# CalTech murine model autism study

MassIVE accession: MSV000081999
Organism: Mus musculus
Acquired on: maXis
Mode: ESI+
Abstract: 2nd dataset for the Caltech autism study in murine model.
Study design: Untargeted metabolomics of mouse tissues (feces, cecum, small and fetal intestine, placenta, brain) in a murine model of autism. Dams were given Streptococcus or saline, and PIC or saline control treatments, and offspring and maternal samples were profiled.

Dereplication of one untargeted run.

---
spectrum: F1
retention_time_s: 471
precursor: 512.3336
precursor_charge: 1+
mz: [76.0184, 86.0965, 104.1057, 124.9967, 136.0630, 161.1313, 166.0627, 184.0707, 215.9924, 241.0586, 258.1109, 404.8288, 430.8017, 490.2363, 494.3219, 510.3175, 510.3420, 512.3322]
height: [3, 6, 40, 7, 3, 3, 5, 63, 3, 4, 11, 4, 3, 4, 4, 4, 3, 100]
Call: Ion formula C24H51NO8P+; adduct and structure open. Class: Glycerophospholipids.
Assigned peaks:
  86.0965 C5H12N+
  104.1057 C5H14NO+
  161.1313 C12H17+
  166.0627 C5H13NO3P+
  184.0707 C9H12O4+•
  494.3219 C24H49NO7P+ loss of H2O
  512.3322 C24H51NO8P+ precursor

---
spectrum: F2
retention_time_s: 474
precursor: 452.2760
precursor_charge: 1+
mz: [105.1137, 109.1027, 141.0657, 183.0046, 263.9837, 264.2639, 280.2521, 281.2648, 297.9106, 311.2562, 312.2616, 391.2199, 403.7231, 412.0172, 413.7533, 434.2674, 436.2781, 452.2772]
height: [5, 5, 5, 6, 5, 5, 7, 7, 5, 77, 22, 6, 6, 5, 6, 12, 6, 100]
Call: Ion formula C21H43NO7P+; adduct and structure open. Class: Glycerophospholipids.
Assigned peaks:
  141.0657 C4H14O3P+
  183.0046 C4H8O6P+
  311.2562 C19H35O3+ loss of C2H8NO4P
  391.2199 C19H36O6P+ loss of C2H7NO
  452.2772 C21H43NO7P+ precursor

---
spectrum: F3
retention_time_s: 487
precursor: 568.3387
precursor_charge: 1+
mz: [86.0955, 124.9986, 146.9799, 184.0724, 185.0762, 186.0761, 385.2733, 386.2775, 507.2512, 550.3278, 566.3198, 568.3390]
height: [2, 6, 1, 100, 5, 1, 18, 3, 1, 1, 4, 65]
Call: Ion formula C30H51NO7P+; adduct and structure open. Class: Glycerophospholipids.
Assigned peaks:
  124.9986 C2H6O4P+
  184.0724 C5H15NO4P+
  385.2733 C25H37O3+ loss of C5H14NO4P
  568.3390 C30H51NO7P+ precursor

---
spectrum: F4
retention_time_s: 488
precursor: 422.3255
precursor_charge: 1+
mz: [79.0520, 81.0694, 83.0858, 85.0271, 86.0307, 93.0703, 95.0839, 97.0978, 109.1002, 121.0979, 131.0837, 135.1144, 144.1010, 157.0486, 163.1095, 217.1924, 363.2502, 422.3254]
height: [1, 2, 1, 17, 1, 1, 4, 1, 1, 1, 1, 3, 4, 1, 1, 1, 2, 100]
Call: Fragments are those of a acylcarnitine. Mass fits CAR 18:3, C25H43NO4, as [M+H]+.
Assigned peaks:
  81.0694 C6H9+
  83.0858 C6H11+
  85.0271 C4H5O2+
  93.0703 C7H9+
  95.0839 C7H11+
  109.1002 C8H13+
  131.0837 C10H11+
  144.1010 C7H14NO2+
  157.0486 C7H9O4+
  217.1924 C16H25+
  363.2502 C22H35O4+ loss of C3H9N
  422.3254 C25H44NO4+ precursor

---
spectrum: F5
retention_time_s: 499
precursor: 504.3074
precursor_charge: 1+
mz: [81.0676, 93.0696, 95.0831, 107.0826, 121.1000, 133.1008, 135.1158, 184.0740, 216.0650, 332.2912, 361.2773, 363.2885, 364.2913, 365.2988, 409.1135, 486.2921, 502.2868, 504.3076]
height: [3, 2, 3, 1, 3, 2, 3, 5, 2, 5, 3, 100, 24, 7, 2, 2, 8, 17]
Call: Fragments are those of a lysophosphatidylethanolamine. Mass fits LPE 20:3, C25H46NO7P, as [M+H]+.
Assigned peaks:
  332.2912 C22H38NO+ loss of C3H9O6P
  363.2885 C23H39O3+ loss of C2H8NO4P
  504.3076 C25H47NO7P+ precursor

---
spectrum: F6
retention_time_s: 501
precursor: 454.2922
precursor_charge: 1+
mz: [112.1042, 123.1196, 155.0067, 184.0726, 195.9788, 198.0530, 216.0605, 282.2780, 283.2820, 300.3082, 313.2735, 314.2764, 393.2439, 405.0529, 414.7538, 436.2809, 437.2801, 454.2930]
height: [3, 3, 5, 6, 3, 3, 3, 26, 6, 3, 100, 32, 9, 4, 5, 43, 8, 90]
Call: Ion formula C21H45NO7P+; adduct and structure open. Class: Glycerophospholipids.
Assigned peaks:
  184.0726 C5H15NO4P+
  282.2780 C18H36NO+ loss of C3H9O6P
  313.2735 C19H37O3+ loss of C2H8NO4P
  436.2809 C21H43NO6P+ loss of H2O
  454.2930 C21H45NO7P+ precursor

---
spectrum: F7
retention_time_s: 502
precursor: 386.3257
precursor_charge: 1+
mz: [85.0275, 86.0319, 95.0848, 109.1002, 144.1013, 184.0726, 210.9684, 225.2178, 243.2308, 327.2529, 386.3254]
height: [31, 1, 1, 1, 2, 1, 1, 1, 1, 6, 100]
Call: [M+H]+ of CAR 15:0, C22H43NO4 (rule-based lipid annotation). The spectrum gives chain length, not branching or attachment site.
Assigned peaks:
  85.0275 C4H5O2+
  144.1013 C7H14NO2+
  327.2529 C19H35O4+ loss of C3H9N
  386.3254 C22H44NO4+ precursor

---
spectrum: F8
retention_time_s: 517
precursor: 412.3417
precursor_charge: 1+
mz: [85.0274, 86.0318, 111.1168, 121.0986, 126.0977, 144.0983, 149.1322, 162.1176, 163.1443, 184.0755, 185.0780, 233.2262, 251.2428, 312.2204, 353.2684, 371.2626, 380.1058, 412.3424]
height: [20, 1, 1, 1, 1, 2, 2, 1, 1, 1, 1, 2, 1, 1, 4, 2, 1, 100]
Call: Ion formula C24H46NO4+; adduct and structure open. Class: Fatty Acyls.
Assigned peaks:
  85.0274 C4H5O2+
  111.1168 C8H15+
  149.1322 C11H17+
  233.2262 C17H29+ loss of C7H17NO4
  353.2684 C21H37O4+ loss of C3H9N
  412.3424 C24H46NO4+ precursor

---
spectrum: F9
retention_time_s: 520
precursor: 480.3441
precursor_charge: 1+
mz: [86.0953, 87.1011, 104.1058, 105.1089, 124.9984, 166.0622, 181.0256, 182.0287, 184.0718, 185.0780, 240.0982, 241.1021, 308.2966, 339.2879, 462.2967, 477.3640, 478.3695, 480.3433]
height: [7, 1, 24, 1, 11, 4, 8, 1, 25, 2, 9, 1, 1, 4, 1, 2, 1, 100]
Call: C24H51NO6P+; most likely C24H50NO6P as [M+H]+. No structure assigned. Class: Glycerophospholipids.
Assigned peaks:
  86.0953 C5H12N+
  104.1058 C5H14NO+
  124.9984 C2H6O4P+
  166.0622 C5H13NO3P+
  181.0256 C5H10O5P+
  184.0718 C5H15NO4P+
  240.0982 C8H19NO5P+
  339.2879 C21H39O3+ loss of C3H12NO3P
  480.3433 C24H51NO6P+ precursor

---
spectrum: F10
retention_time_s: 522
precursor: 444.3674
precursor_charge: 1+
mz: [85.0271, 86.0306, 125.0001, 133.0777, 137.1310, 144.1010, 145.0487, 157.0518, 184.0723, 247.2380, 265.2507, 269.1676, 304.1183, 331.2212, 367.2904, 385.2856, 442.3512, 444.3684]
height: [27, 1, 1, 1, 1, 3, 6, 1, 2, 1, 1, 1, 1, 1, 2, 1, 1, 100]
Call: Fragments are those of a acylcarnitine. Mass fits CAR 18:0;O, C25H49NO5, as [M+H]+. Only the carbons, unsaturation and extra oxygens of the chain are known.
Assigned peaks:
  85.0271 C4H5O2+
  144.1010 C7H14NO2+
  145.0487 C6H9O4+
  265.2507 C18H33O+ loss of C7H17NO4
  444.3684 C25H50NO5+ precursor

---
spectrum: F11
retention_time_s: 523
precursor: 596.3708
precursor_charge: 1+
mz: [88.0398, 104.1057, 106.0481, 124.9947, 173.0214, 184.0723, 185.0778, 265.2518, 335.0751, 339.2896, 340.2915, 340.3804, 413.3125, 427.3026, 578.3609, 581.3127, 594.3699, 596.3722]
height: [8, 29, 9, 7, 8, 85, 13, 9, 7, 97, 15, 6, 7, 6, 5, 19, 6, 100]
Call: lysophosphatidylcholine; LPC 24:6; C32H54NO7P; [M+H]+. Double-bond position and branching are not determined.
Assigned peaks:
  88.0398 C3H6NO2+
  104.1057 C5H14NO+
  106.0481 C3H8NO3+
  184.0723 C5H15NO4P+
  265.2518 C18H33O+
  413.3125 C24H46O3P+ loss of C8H9NO4
  578.3609 C32H53NO6P+ loss of H2O

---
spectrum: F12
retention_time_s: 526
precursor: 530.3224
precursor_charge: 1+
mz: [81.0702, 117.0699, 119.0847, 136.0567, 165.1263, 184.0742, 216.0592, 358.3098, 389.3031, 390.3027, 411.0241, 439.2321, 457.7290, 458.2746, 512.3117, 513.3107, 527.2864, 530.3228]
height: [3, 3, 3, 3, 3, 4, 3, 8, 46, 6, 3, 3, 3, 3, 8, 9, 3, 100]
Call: Ion formula C27H49NO7P+; adduct and structure open. Class: Glycerophospholipids.
Assigned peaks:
  81.0702 C6H9+
  117.0699 C9H9+
  119.0847 C9H11+
  165.1263 C11H17O+
  184.0742 C12H10NO+
  358.3098 C24H40NO+ loss of C3H9O6P
  389.3031 C25H41O3+ loss of C2H8NO4P
  512.3117 C27H47NO6P+ loss of H2O
  530.3228 C27H49NO7P+ precursor

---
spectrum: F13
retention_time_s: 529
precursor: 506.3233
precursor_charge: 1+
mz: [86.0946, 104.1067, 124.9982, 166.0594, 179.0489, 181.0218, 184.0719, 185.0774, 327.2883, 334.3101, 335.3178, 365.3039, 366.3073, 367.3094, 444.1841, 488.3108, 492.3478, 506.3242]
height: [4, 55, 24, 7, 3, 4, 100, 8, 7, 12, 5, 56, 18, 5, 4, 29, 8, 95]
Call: Ion formula C25H49NO7P+; adduct and structure open. Class: Glycerophospholipids.
Assigned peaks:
  104.1067 C5H14NO+
  124.9982 C2H6O4P+
  184.0719 C5H15NO4P+
  327.2883 C20H39O3+ loss of C5H10NO4P
  334.3101 C22H40NO+ loss of C3H9O6P
  365.3039 C23H41O3+ loss of C2H8NO4P
  488.3108 C25H47NO6P+ loss of H2O
  506.3242 C25H49NO7P+ precursor

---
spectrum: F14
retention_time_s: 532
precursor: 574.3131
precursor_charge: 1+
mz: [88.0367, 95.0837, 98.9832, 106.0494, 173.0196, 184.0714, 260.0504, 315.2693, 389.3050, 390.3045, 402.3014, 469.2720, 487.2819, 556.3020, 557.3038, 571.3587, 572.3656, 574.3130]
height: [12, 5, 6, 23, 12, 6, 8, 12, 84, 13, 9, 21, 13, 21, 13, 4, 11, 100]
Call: Lipid LPS 22:4 (C28H48NO9P, [M+H]+); chains and positions are not fixed.
Assigned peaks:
  98.9832 H4O4P+
  106.0494 C3H8NO3+
  173.0196 C3H10O6P+
  184.0714 C5H15NO4P+
  260.0504 C6H15NO8P+
  389.3050 C25H41O3+ loss of C3H8NO6P
  469.2720 C25H42O6P+ loss of C3H7NO3
  556.3020 C28H47NO8P+ loss of H2O
  557.3038 C28H48NO8P+•
  574.3130 C28H49NO9P+ precursor

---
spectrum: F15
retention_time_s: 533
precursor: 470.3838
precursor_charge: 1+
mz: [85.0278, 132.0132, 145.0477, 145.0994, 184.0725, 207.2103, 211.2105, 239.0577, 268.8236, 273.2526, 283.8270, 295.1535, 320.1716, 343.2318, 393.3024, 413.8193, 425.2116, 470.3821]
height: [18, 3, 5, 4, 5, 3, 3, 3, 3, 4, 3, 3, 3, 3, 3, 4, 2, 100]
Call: [M+H]+ of CAR 20:1;O, C27H51NO5 (rule-based lipid annotation).
Assigned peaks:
  85.0278 C4H5O2+
  145.0477 C6H9O4+
  145.0994 C11H13+
  184.0725 C9H12O4+•
  207.2103 C15H27+
  470.3821 C27H52NO5+ precursor

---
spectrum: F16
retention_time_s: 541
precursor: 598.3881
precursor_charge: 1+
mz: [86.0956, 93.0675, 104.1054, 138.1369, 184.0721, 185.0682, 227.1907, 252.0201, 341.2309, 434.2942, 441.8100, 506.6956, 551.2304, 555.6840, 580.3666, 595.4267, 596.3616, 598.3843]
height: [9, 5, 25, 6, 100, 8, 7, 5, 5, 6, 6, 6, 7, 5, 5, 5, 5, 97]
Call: LPC 24:5, C32H56NO7P, [M+H]+; lysophosphatidylcholine by its class-specific fragments. Double-bond position and branching are not determined.
Assigned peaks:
  86.0956 C5H12N+
  104.1054 C5H14NO+
  184.0721 C5H15NO4P+
  598.3843 C32H57NO7P+ precursor

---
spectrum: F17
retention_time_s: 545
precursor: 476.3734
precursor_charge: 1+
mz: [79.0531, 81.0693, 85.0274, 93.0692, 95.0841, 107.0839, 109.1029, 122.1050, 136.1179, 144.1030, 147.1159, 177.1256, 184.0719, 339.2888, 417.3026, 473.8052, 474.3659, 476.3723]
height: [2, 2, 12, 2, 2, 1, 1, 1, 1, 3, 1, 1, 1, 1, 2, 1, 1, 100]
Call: Ion formula C29H50NO4+; adduct and structure open. Class: Fatty Acyls.
Assigned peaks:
  79.0531 C6H7+
  81.0693 C6H9+
  85.0274 C4H5O2+
  93.0692 C7H9+
  95.0841 C7H11+
  107.0839 C8H11+
  147.1159 C11H15+
  177.1256 C12H17O+
  339.2888 C21H39O3+ loss of C8H11NO

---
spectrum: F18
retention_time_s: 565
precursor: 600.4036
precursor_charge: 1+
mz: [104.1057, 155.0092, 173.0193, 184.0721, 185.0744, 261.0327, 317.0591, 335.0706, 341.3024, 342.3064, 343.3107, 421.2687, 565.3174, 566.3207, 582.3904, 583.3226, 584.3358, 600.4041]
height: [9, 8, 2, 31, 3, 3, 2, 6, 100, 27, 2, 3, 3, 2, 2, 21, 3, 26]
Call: Lipid: LPC 24:4 (C32H58NO7P, [M+H]+). Double-bond position and branching are not determined.
Assigned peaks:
  104.1057 C5H14NO+
  155.0092 C3H8O5P+
  184.0721 C5H15NO4P+
  341.3024 C21H41O3+
  600.4041 C32H59NO7P+ precursor

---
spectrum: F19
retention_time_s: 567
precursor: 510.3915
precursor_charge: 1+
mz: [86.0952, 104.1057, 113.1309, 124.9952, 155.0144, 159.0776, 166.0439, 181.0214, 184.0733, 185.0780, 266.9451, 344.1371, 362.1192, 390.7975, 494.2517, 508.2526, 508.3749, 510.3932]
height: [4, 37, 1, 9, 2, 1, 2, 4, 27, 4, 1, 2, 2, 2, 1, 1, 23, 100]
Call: Tentative: LPC O-18:0 (C26H56NO6P, [M+H]+). Belongs to ether lysophosphatidylcholine.
Assigned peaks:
  104.1057 C5H14NO+
  510.3932 C26H57NO6P+ precursor

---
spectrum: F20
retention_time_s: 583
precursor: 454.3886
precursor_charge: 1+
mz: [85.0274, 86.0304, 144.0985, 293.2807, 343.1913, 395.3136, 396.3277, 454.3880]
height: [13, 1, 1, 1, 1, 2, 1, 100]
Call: Ion formula C27H52NO4+; adduct and structure open. Class: Fatty Acyls.
Assigned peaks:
  85.0274 C4H5O2+
  293.2807 C20H37O+ loss of C7H15NO3
  395.3136 C24H43O4+ loss of C3H9N
  454.3880 C27H52NO4+ precursor

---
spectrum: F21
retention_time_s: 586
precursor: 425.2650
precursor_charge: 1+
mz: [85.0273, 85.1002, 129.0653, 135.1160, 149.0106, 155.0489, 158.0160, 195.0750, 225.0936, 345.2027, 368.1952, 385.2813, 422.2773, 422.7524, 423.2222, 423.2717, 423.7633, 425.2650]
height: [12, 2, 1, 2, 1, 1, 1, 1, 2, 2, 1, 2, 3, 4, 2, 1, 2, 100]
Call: Ion formula C25H38NaO4+; adduct and structure open. This ion alone may not settle the call.
Assigned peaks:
  85.0273 C4H5O2+
  85.1002 C6H13+
  135.1160 C10H15+
  155.0489 C11H7O+
  368.1952 C21H29NaO4+•
  425.2650 C25H38NaO4+ precursor

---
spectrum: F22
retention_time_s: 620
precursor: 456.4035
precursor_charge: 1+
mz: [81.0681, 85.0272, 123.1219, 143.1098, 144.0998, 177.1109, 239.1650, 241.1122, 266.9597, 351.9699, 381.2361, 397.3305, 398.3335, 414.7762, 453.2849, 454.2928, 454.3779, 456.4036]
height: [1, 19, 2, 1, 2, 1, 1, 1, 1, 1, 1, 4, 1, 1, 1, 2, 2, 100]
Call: Lipid: CAR 20:0 (C27H53NO4, [M+H]+). Branching and the place of the chain on the backbone are not determined.
Assigned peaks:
  81.0681 C6H9+
  85.0272 C4H5O2+
  144.0998 C7H14NO2+
  397.3305 C24H45O4+ loss of C3H9N
  456.4036 C27H54NO4+ precursor

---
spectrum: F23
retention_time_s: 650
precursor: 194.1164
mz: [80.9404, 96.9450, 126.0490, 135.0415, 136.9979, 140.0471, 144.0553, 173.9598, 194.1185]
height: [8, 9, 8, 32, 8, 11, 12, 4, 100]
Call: Unassigned.

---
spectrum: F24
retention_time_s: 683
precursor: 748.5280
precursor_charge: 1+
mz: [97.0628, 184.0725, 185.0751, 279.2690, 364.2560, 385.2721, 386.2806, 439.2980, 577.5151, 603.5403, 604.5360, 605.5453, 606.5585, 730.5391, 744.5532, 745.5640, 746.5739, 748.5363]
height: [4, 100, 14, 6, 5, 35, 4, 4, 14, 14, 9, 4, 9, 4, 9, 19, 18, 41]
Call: Tentative composition C43H75NO7P+. Class: Glycerophospholipids.
Assigned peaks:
  184.0725 C5H15NO4P+
  385.2721 C25H37O3+
  577.5151 C37H69O4+ loss of C6H6NO3P
  606.5585 C42H72NO+ loss of CH3O6P

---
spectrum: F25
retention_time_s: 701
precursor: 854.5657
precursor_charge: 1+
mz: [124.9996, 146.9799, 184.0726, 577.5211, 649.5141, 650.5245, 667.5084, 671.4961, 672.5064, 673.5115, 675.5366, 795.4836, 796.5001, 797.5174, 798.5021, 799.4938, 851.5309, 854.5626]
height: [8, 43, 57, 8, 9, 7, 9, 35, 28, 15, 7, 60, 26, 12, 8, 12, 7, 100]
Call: Ion formula C48H82NNaO8P+; adduct and structure open. Class: Glycerophospholipids.
Assigned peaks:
  146.9799 C2H5NaO4P+
  577.5211 C40H67NO+•
  795.4836 C45H73NaO8P+ loss of C3H9N
  796.5001 C45H74NaO8P+•
  854.5626 C48H82NNaO8P+ precursor

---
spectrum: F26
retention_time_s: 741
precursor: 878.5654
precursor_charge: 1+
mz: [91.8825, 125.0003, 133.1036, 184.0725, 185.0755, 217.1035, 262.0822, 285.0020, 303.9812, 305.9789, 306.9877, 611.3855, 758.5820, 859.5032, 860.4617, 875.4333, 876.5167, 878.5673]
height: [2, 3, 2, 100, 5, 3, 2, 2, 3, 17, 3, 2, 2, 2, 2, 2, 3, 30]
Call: Level 3: PC 44:12 | C52H80NO8P | [M+H]+.
Assigned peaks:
  184.0725 C5H15NO4P+
  878.5673 C52H81NO8P+ precursor

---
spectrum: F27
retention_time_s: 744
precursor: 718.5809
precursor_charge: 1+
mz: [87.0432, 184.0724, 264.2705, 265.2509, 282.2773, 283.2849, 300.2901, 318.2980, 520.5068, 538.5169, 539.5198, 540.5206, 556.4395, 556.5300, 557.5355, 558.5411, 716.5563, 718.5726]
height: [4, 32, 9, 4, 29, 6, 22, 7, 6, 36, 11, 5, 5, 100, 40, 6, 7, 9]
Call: Best formula C40H79NO9 as [M+H]+; not identified further.
Assigned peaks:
  184.0724 C9H12O4+•
  282.2773 C18H36NO+
  300.2901 C18H38NO2+
  318.2980 C18H40NO3+
  520.5068 C34H66NO2+ loss of C6H14O7
  538.5169 C34H68NO3+ loss of C6H12O6
  556.5300 C34H70NO4+ loss of C6H10O5
  718.5726 C40H80NO9+ precursor

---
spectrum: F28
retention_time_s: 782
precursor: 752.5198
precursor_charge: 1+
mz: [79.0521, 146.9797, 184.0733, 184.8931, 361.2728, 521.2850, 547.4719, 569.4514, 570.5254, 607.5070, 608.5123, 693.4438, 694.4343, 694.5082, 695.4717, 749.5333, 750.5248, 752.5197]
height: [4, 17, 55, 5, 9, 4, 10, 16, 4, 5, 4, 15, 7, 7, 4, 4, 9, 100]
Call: Ion formula C40H76NNaO8P+; adduct and structure open. Class: Glycerophospholipids. This ion alone may not settle the call.
Assigned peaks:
  146.9797 C2H5NaO4P+
  361.2728 C23H37O3+
  693.4438 C37H67NaO8P+ loss of C3H9N
  694.4343 C36H66NNaO8P+ loss of C4H10
  752.5197 C40H76NNaO8P+ precursor
